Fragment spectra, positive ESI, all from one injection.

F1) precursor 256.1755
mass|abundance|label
89.0597|100|C4H9O2+ (piece *CCOCCO)
133.0858|70|C6H13O3+ (piece *CCOCCOCCO)
151.0965|7|C6H15O4+ (piece *OCCOCCOCCO)
177.1121|10|C8H17O4+ (piece *CCOCCOCCOCCO)
195.1226|5|C8H19O5+ (piece *OCCOCCOCCOCCO)
239.1489|72|C10H23O6+ loss of NH3
Assignment: C10H22O6, seen as [M+NH4]+; assigned to pentaethylene glycol, OCCOCCOCCOCCOCCO. Class: Organooxygen compounds. (p = 0.91). RT 2.4 min.
Chance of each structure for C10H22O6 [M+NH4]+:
- pentaethylene glycol, OCCOCCOCCOCCOCCO 91%
- other 9%

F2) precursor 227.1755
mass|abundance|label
79.0544|2|C6H7+
96.0808|20|C6H10N+
100.1121|7|C6H14N+
113.1073|4|C6H13N2+
114.0914|14|C6H12NO+
209.1649|25|C12H21N2O+ loss of H2O
227.1754|100|C12H23N2O2+ (precursor)
Assignment: Composition C12H23N2O2+; not identified further. (p = 0.99). RT 2.4 min.

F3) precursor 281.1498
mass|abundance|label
122.0713|6|
124.0757|3|C7H10NO+
124.0867|2|
136.0616|2|
162.0413|2|
175.0741|1|
178.0865|1|C10H12NO2+
178.1093|1|
179.1181|2|C10H15N2O+
192.1020|1|C11H14NO2+ loss of C3H7NO2
193.1337|9|C11H17N2O+ loss of C3H4O3
207.1136|3|C11H15N2O2+ loss of C3H6O2
217.1343|3|C13H17N2O+ loss of CH2O2 + H2O
219.1159|2|
219.1494|4|C13H19N2O+ loss of CH2O3
221.1424|2|
227.1189|2|C14H15N2O+ loss of 3 H2O
235.1101|2|
235.1424|3|
237.1237|4|C12H17N2O3+ loss of C2H4O
245.1289|17|C14H17N2O2+ loss of 2 H2O
246.1132|1|C14H16NO3+ loss of H2O + NH3
253.1673|1|
263.1029|7|
263.1390|25|C14H19N2O3+ loss of H2O
264.0860|1|
264.1227|2|C14H18NO4+ loss of NH3
281.1505|100|C14H21N2O4+ (precursor)
Assignment: Composition C14H21N2O4+; not identified further. (p = 0.97). RT 2.5 min.

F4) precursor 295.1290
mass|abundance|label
215.0829|3|
215.1187|3|C13H15N2O+ loss of CH4O4
231.1132|45|C13H15N2O2+ loss of CH2O2 + H2O
232.0966|2|C13H14NO3+ loss of CH5NO2
233.0930|3|C12H13N2O3+ loss of C2H6O2
233.1289|3|C13H17N2O2+ loss of CH2O3
235.1087|2|C12H15N2O3+ loss of C2H4O2
249.1236|6|C13H17N2O3+ loss of CH2O2
251.1388|3|C13H19N2O3+ loss of CO2
259.1082|10|C14H15N2O3+ loss of 2 H2O
277.0829|5|
277.1184|48|C14H17N2O4+ loss of H2O
277.1530|3|
278.1027|3|C14H16NO5+ loss of NH3
295.1291|100|C14H19N2O5+ (precursor)
Assignment: Composition C14H19N2O5+; not identified further. (p = 1.00). RT 2.5 min.

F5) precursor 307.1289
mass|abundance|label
85.0285|1|C4H5O2+
122.0600|1|C7H8NO+
145.1010|2|C11H13+
159.0805|1|C11H11O+
170.1133|13|
171.1165|8|C13H15+
173.0959|1|C12H13O+
178.1105|3|
217.1333|2|C13H17N2O+ loss of C2H2O4
226.0851|1|
229.0987|2|
243.1111|3|C11H17NO5+•
244.0960|2|C14H14NO3+ loss of CH5NO2
245.1288|12|C14H17N2O2+ loss of CH2O3
247.1073|8|C13H15N2O3+ loss of C2H4O2
261.0811|1|
261.1225|6|
262.1076|1|C14H16NO4+ loss of CH3NO
263.1392|4|C14H19N2O3+ loss of CO2
271.1079|11|C15H15N2O3+ loss of 2 H2O
272.0902|1|
275.1024|9|C14H15N2O4+ loss of CH4O
279.1351|1|
289.0816|8|
289.1181|31|C15H17N2O4+ loss of H2O
289.1537|5|
290.1022|3|C15H16NO5+ loss of NH3
307.1294|100|C15H19N2O5+ (precursor)
Assignment: Composition C15H19N2O5+; not identified further. (p = 0.99). RT 2.5 min.

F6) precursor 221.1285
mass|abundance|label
146.0838|10|C9H10N2+•
175.1229|30|C11H15N2+ loss of CH2O2
203.1177|69|C12H15N2O+ loss of H2O
221.1284|100|C12H17N2O2+ (precursor)
Assignment: Composition C12H17N2O2+; not identified further. (p = 1.00). RT 2.5 min.

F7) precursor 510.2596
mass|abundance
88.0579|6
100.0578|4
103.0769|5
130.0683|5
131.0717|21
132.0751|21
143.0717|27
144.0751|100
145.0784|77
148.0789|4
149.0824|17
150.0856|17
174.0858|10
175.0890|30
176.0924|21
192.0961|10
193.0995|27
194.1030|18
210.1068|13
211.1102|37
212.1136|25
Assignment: Unknown. RT 2.5 min.

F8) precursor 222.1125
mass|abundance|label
91.0543|6|C7H7+
145.0648|5|C10H9O+ loss of C2H7NO2
147.0678|11|C9H9NO+•
161.0836|14|C10H11NO+•
163.0754|15|C10H11O2+ loss of C2H5NO
176.1070|65|C11H14NO+ loss of CH2O2
204.1022|100|C12H14NO2+ loss of H2O
204.1206|14|
222.1120|95|C12H16NO3+ (precursor)
Assignment: Ion C12H16NO3+, likely [M+H]+ of C12H15NO3; structure open. (p = 0.91). RT 2.5 min.

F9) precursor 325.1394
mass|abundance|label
124.0755|5|C7H10NO+
159.0804|4|C11H11O+
173.0958|4|C12H13O+
189.0909|4|C12H13O2+
218.1177|5|C13H16NO2+
221.1295|5|C12H17N2O2+
233.0818|3|C13H13O4+ loss of C2H8N2O2
235.1433|4|C13H19N2O2+ loss of C2H2O4
237.0889|3|
244.0968|3|C14H14NO3+ loss of CH7NO3
245.1365|6|
247.1068|4|
261.1217|8|
262.1072|7|C14H16NO4+ loss of CH5NO2
263.1382|5|C14H19N2O3+ loss of CH2O3
265.1177|5|C13H17N2O4+ loss of C2H4O2
275.1036|4|C14H15N2O4+ loss of CH6O2
279.0932|3|
279.1335|17|C14H19N2O4+ loss of CH2O2
280.1187|4|C14H18NO5+ loss of CH3NO
289.1166|13|
290.1030|6|C15H16NO5+ loss of H2O + NH3
293.1136|9|C14H17N2O5+ loss of CH4O
307.0909|8|
307.1285|40|C15H19N2O5+ loss of H2O
307.1656|5|
308.1114|11|
325.1398|100|C15H21N2O6+ (precursor)
Assignment: Composition C15H21N2O6+; not identified further. (p = 0.99). RT 2.5 min.

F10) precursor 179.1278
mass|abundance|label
103.0754|100|C5H11O2+ loss of C3H8O2
117.0640|4|
117.0911|8|C6H13O2+ loss of C2H6O2
121.0859|7|C5H13O3+ loss of C3H6O
161.1067|5|
162.0550|5|
Assignment: Ion C8H19O4+, likely [M+H]+ of C8H18O4; structure open. (p = 0.92). RT 2.6 min.
Chance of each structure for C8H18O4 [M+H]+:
- 2-(2-(2-ethoxyethoxy)ethoxy)ethanol, COCCOCCOCCOC 13%
- 3-[3-(2-hydroxyethoxy)propoxy]propan-1-ol, OCCCOCCCOCCO 4%
- other 83%

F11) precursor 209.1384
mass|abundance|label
89.0598|100|C4H9O2+
103.0754|15|C5H11O2+
107.0703|5|C4H11O3+
133.0859|27|C6H13O3+ loss of C3H8O2
Assignment: Composition C9H21O5+; not identified further. Class: Organooxygen compounds. (p = 1.00). RT 2.6 min.

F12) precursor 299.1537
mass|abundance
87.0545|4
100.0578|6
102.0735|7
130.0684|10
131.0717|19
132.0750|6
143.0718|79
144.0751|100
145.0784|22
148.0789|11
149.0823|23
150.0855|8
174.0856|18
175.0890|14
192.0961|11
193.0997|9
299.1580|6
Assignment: No annotation. RT 2.6 min.

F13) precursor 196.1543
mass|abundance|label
103.0754|100|C5H11O2+ loss of C3H11NO2
117.0910|7|C6H13O2+ loss of C2H9NO2
121.0859|8|C5H13O3+ loss of C3H9NO
161.1173|8|C8H17O3+ loss of H2O + NH3
179.1278|25|C8H19O4+ loss of NH3
Assignment: Ion C8H22NO4+, likely [M+NH4]+ of C8H18O4; structure open. Class: Organooxygen compounds. (p = 0.98). RT 2.6 min.
Chance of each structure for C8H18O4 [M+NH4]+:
- 2-(2-(2-ethoxyethoxy)ethoxy)ethanol, COCCOCCOCCOC 8%
- 3-[3-(2-hydroxyethoxy)propoxy]propan-1-ol, OCCCOCCCOCCO 3%
- 1-[1-(2-hydroxyethoxy)propan-2-yloxy]propan-2-ol, CC(O)COC(C)COCCO (in silico) 3%
- other 86%

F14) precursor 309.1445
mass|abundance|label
124.0758|3|C7H10NO+
159.0803|2|C11H11O+
176.1074|2|C11H14NO+
177.1030|3|C10H13N2O+
202.0850|2|
205.0990|2|
223.1079|4|C11H15N2O3+ loss of C4H6O2
224.1159|2|
245.1273|3|
245.1770|3|
246.1124|4|C14H16NO3+ loss of CH5NO2
247.1104|2|
247.1448|6|C14H19N2O2+ loss of CH2O3
248.1281|2|C14H18NO3+ loss of CH3NO2
249.1258|3|
259.1073|2|C14H15N2O3+ loss of CH6O2
263.1001|3|
263.1398|4|C14H19N2O3+ loss of CH2O2
264.1210|2|
265.1540|2|C14H21N2O3+ loss of CO2
273.0864|2|
273.1227|7|C15H17N2O3+ loss of 2 H2O
274.1070|3|C15H16NO4+ loss of H2O + NH3
277.1184|5|C14H17N2O4+ loss of CH4O
291.0969|9|
291.1337|29|C15H19N2O4+ loss of H2O
292.1181|4|C15H18NO5+ loss of NH3
309.1450|100|C15H21N2O5+ (precursor)
Assignment: Composition C15H21N2O5+; not identified further. (p = 0.99). RT 2.6 min.

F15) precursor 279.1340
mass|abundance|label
119.0853|1|C9H11+
124.0758|1|C7H10NO+
145.1011|1|C11H13+
163.0863|2|C9H11N2O+
175.1230|2|C11H15N2+
188.0939|3|C11H12N2O+•
190.0859|1|C11H12NO2+ loss of C3H7NO2
191.0818|1|C10H11N2O2+ loss of C4H8O2
203.1180|1|C12H15N2O+ loss of C2H4O3
215.1184|1|C13H15N2O+ loss of CH2O2 + H2O
216.1024|2|C13H14NO2+ loss of CH5NO2
217.1337|5|C13H17N2O+ loss of CH2O3
219.1137|3|C12H15N2O2+ loss of C2H4O2
220.0970|1|C12H14NO3+ loss of C2H5NO
229.0975|5|C13H13N2O2+ loss of CH6O2
233.1301|4|
234.1121|1|C13H16NO3+ loss of CH3NO
235.1431|2|
243.1134|2|C14H15N2O2+ loss of 2 H2O
244.0961|1|C14H14NO3+ loss of H2O + NH3
247.1078|23|C13H15N2O3+ loss of CH4O
261.0879|3|
261.1233|19|C14H17N2O3+ loss of H2O
261.1634|1|
262.1078|3|C14H16NO4+ loss of NH3
279.1346|100|C14H19N2O4+ (precursor)
Assignment: Composition C14H19N2O4+; not identified further. (p = 0.95). RT 2.6 min.

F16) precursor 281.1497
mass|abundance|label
122.0713|3|
123.0791|4|
124.0758|2|C7H10NO+
147.0809|1|C10H11O+
161.0956|1|C11H13O+
165.0778|4|C9H11NO2+•
175.0748|1|C11H11O2+
178.0859|1|C10H12NO2+
192.1015|1|C11H14NO2+ loss of C3H7NO2
193.0982|3|C10H13N2O2+ loss of C4H8O2
195.1127|1|C10H15N2O2+ loss of C4H6O2
201.1391|1|C13H17N2+ loss of CH4O4
217.1349|3|
218.0820|1|C12H12NO3+ loss of C2H9NO
219.1492|4|C13H19N2O+ loss of CH2O3
221.0953|1|
227.1185|3|C14H15N2O+ loss of 3 H2O
230.1050|1|
235.1081|3|C12H15N2O3+ loss of C2H6O
235.1450|2|C13H19N2O2+ loss of CH2O2
237.1232|2|C12H17N2O3+ loss of C2H4O
245.1288|26|C14H17N2O2+ loss of 2 H2O
249.0889|1|
263.1045|8|
263.1391|26|C14H19N2O3+ loss of H2O
264.0858|2|
264.1217|2|
281.1500|100|C14H21N2O4+ (precursor)
Assignment: Composition C14H21N2O4+; not identified further. (p = 1.00). RT 2.7 min.

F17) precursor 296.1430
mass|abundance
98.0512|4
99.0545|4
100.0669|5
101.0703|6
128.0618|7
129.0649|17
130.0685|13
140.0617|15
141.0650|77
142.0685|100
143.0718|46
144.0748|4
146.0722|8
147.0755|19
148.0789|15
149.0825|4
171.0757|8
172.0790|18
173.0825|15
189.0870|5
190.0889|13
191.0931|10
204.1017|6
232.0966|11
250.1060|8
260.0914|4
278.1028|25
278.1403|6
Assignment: No annotation. RT 2.7 min.

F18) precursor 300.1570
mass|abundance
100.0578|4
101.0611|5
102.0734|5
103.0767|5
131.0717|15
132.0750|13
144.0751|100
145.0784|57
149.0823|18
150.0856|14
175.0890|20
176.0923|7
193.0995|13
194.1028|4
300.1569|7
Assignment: No annotation. RT 2.7 min.

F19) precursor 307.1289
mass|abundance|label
84.0809|4|C5H10N+
95.0492|1|C6H7O+
110.0602|1|C6H8NO+
173.0960|2|C12H13O+
178.1100|8|C10H14N2O+•
215.1061|1|C14H15O2+ loss of CH4N2O3
215.1368|3|
216.1022|1|C13H14NO2+ loss of C2H5NO3
217.1343|4|C13H17N2O+ loss of C2H2O4
218.1174|1|C13H16NO2+ loss of C2H3NO3
229.0988|2|
243.1120|3|C14H15N2O2+ loss of CH2O2 + H2O
243.1710|3|
244.0970|2|C14H14NO3+ loss of CH5NO2
245.1287|27|C14H17N2O2+ loss of CH2O3
247.1093|2|
253.0973|1|C15H13N2O2+ loss of 3 H2O
261.1227|4|C14H17N2O3+ loss of CH2O2
262.1080|1|C14H16NO4+ loss of CH3NO
263.1393|14|C14H19N2O3+ loss of CO2
271.1078|23|C15H15N2O3+ loss of 2 H2O
275.1004|2|
289.0808|3|
289.1181|22|C15H17N2O4+ loss of H2O
289.1538|5|
290.1003|2|
290.1384|1|
307.1291|100|C15H19N2O5+ (precursor)
Assignment: Composition C15H19N2O5+; not identified further. Possibly formed in the source. (p = 0.99). RT 2.7 min.

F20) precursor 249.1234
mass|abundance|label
111.0805|1|C7H11O+
112.0839|1|
119.0856|1|C9H11+
131.0855|1|C10H11+
152.0707|1|C8H10NO2+ loss of C5H7NO
159.0918|1|C10H11N2+ loss of C3H6O3
175.0754|1|C11H11O2+ loss of C2H6N2O
187.0867|1|C11H11N2O+ loss of C2H6O2
187.1229|1|C12H15N2+ loss of CH2O3
188.0941|1|
188.1070|1|C12H14NO+ loss of CH3NO2
189.1030|2|C11H13N2O+ loss of C2H4O2
203.0685|1|
203.0831|1|
203.1197|3|
204.1030|1|C12H14NO2+ loss of CH3NO
205.0970|1|C11H13N2O2+ loss of C2H4O
205.1335|2|C12H17N2O+ loss of CO2
213.0658|3|
213.1030|1|C13H13N2O+ loss of 2 H2O
217.0987|1|
221.1291|1|C12H17N2O2+ loss of CO
231.0777|6|
231.1129|11|C13H15N2O2+ loss of H2O
231.1487|3|
232.0966|1|C13H14NO3+ loss of NH3
232.1332|1|
249.1235|100|C13H17N2O3+ (precursor)
Assignment: Composition C13H17N2O3+; not identified further. (p = 1.00). RT 2.7 min.

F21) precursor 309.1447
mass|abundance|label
124.0757|3|C7H10NO+
175.0748|2|C11H11O2+
176.1068|2|C11H14NO+
177.1028|4|C10H13N2O+
204.1026|2|C12H14NO2+
205.0977|12|C11H13N2O2+
223.1079|26|C11H15N2O3+ loss of C4H6O2
224.1157|14|C11H16N2O3+•
229.1342|5|C14H17N2O+ loss of CH4O4
245.1315|3|
246.1121|4|C14H16NO3+ loss of CH5NO2
247.1102|2|
247.1443|11|C14H19N2O2+ loss of CH2O3
248.1287|2|C14H18NO3+ loss of CH3NO2
249.1239|4|C13H17N2O3+ loss of C2H4O2
255.1139|3|C15H15N2O2+ loss of 3 H2O
263.1015|4|
263.1392|6|C14H19N2O3+ loss of CH2O2
264.1217|2|
265.1549|5|C14H21N2O3+ loss of CO2
273.0869|2|
273.1231|10|C15H17N2O3+ loss of 2 H2O
274.1065|2|
277.1190|4|C14H17N2O4+ loss of CH4O
291.0970|8|
291.1339|32|C15H19N2O4+ loss of H2O
292.1186|5|C15H18NO5+ loss of NH3
309.1449|100|C15H21N2O5+ (precursor)
Assignment: Composition C15H21N2O5+; not identified further. (p = 0.99). RT 2.7 min.

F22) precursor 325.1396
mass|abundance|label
124.0759|5|C7H10NO+
159.0803|4|C11H11O+
161.0962|4|C11H13O+
173.0960|6|C12H13O+
189.0896|4|
191.1053|4|
207.1143|4|
215.1060|5|C14H15O2+
218.1174|5|C13H16NO2+
243.0998|5|
245.1374|7|
247.1069|5|C13H15N2O3+ loss of C2H6O3
261.0748|4|
261.1200|8|
262.1072|10|C14H16NO4+ loss of CH5NO2
263.1381|4|
265.1173|7|
279.0871|4|C14H15O6+ loss of CH6N2
279.1331|10|C14H19N2O4+ loss of CH2O2
280.1164|7|
289.1158|11|
290.1019|8|C15H16NO5+ loss of H2O + NH3
293.1136|10|C14H17N2O5+ loss of CH4O
307.0900|8|
307.1281|44|C15H19N2O5+ loss of H2O
307.1654|9|
308.1127|14|C15H18NO6+ loss of NH3
325.1390|100|C15H21N2O6+ (precursor)
Assignment: Composition C15H21N2O6+; not identified further. (p = 0.99). RT 2.8 min.

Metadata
Source given for the study: environmental samples
Mass spectrometer: Q Exactive
Study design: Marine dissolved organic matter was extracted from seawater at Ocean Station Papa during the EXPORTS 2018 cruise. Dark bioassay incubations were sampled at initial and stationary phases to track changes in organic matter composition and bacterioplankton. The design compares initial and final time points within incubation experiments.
Sample metadata: material: seawater dissolved organic matter extract; extract: PPL solid-phase extraction, methanol eluate; setting: dark incubation experiment
Dataset: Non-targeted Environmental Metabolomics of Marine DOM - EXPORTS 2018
